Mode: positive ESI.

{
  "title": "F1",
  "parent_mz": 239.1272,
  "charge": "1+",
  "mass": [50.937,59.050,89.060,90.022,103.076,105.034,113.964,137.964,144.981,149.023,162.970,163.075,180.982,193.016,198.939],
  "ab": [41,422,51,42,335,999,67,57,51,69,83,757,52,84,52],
  "label": ["","C3H7O+","C4H9O2+","","C5H11O2+","C7H5O+","","","","","","C10H11O2+ loss of C3H8O2","","",""]
}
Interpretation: C13H19O4+; most likely C13H18O4 as [M+H]+. No structure assigned. Observed at 14.2 min.
Possible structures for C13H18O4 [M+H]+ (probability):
14% 2-[2-(2-methoxyethoxy)ethoxy]-1-phenylethanone, COCCOCCOCC(=O)c1ccccc1
9% 1-(2-hydroxypropoxy)propan-2-yl benzoate, CC(O)COCC(C)OC(=O)c1ccccc1
77% something else

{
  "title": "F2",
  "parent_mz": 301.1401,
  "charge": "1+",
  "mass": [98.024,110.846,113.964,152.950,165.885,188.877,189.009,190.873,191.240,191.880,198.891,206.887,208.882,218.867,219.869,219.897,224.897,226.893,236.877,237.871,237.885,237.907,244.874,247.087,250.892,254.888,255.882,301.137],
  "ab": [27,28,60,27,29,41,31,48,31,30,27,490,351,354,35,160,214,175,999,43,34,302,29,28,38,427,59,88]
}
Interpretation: No confident match or formula. Observed at 14.4 min.

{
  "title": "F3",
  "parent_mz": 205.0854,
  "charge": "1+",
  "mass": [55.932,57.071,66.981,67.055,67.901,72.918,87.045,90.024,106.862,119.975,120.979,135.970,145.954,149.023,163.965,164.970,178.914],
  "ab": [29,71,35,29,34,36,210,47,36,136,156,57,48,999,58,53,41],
  "label": ["","C4H9+","","","","","C4H7O2+","","","","","","","C8H5O3+ loss of C4H8","","",""]
}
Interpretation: Composition C12H13O3+; not identified further. Observed at 14.2 min.
Possible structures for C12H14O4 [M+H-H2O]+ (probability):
20% Diethyl phthalate, CCOC(=O)c1ccccc1C(=O)OCC
8% Monobutyl phthalate, CCCCOC(=O)c1ccccc1C(=O)O
72% something else

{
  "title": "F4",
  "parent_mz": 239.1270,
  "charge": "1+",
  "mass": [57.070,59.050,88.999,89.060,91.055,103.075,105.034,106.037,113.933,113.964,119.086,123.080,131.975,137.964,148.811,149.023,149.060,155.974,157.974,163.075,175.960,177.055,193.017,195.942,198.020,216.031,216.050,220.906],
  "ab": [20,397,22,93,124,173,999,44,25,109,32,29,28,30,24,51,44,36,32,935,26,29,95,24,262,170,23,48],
  "label": ["","C3H7O+","","C4H9O2+","C7H7+","C5H11O2+","C7H5O+","","","","","","","","","","C9H9O2+ loss of C4H10O2","","","C10H11O2+ loss of C3H8O2","","","","","","","",""]
}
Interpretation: C13H19O4+; most likely C13H18O4 as [M+H]+. No structure assigned. Observed at 14.5 min.
Possible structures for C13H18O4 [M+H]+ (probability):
14% 2-[2-(2-methoxyethoxy)ethoxy]-1-phenylethanone, COCCOCCOCC(=O)c1ccccc1
9% 1-(2-hydroxypropoxy)propan-2-yl benzoate, CC(O)COCC(C)OC(=O)c1ccccc1
77% something else

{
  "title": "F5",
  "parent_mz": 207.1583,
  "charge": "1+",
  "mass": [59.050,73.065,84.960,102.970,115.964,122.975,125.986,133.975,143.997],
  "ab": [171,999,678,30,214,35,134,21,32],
  "label": ["C3H7O+","C4H9O+","","","","","","",""]
}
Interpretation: C10H23O4+; most likely C10H22O4 as [M+H]+. No structure assigned. Observed at 14.2 min.
Possible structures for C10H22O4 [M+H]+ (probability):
29% COCC(C)OCC(C)OCC(C)O
11% 2-[2-(2-methoxypropoxy)propoxy]propan-1-ol, COC(C)COC(C)COC(C)CO
4% 2-[1-(1-methoxypropan-2-yloxy)propan-2-yloxy]propan-1-ol, COCC(C)OCC(C)OC(C)CO
4% 1-[1-(2-methoxypropoxy)propan-2-yloxy]propan-2-ol, COC(C)COCC(C)OCC(C)O
52% something else

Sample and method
Organisms in the study include: Bacteria, Fungi
Acquired on: Q Exactive Plus
Study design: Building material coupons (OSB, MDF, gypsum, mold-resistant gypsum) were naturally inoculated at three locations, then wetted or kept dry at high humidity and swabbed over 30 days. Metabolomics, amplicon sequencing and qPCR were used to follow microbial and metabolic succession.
Material: building material coupon swab
Setting: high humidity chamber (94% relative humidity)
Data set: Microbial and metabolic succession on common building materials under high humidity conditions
Tags: metabolomics, built environment
